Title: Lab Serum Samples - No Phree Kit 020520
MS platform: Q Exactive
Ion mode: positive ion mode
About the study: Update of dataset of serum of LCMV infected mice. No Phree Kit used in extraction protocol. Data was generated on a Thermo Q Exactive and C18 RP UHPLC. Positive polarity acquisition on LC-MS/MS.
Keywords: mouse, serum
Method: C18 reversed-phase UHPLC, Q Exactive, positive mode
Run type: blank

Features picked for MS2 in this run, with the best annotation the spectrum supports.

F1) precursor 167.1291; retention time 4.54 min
{"peaks": [[125.0824, 100, "C5H9N4+ loss of C3H6"], [124.0871, 16, "C6H10N3+ loss of C2H5N"], [167.1292, 14, "C8H15N4+ precursor"], [150.1027, 12, "C8H12N3+ loss of NH3"], [109.0764, 7, "C6H9N2+ loss of C2H6N2"]]}
Best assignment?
The ion is C8H15N4+. Estimated probability 1.00.

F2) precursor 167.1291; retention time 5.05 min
{"peaks": [[125.0824, 100, "C5H9N4+ loss of C3H6"], [124.0872, 21, "C6H10N3+ loss of C2H5N"], [167.1292, 17, "C8H15N4+ precursor"], [150.1027, 14, "C8H12N3+ loss of NH3"], [109.0765, 9, "C6H9N2+ loss of C2H6N2"], [126.1027, 4, "C6H12N3+ loss of C2H3N"]]}
What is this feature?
The ion is C8H15N4+. Estimated probability 1.00.

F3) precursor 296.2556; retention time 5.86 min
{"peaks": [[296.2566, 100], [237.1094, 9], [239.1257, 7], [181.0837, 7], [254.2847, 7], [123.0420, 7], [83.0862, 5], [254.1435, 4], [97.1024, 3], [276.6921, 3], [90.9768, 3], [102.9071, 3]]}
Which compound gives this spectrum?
No annotation.

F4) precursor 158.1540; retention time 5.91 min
{"peaks": [[158.1540, 100, "C9H20NO+ precursor"], [102.0918, 36, "C5H12NO+ loss of C4H8"], [117.9598, 14], [57.0706, 11, "C4H9+"], [146.9613, 7], [128.9505, 6], [135.9457, 4], [135.9701, 4], [76.9336, 4], [55.9351, 4], [125.9610, 3], [153.9560, 3], [73.0289, 2], [139.0075, 2], [98.0604, 2], [127.9059, 2]]}
Best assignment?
C9H20NO+; most likely C9H19NO as [M+H]+. No structure assigned. Estimated probability 0.91.
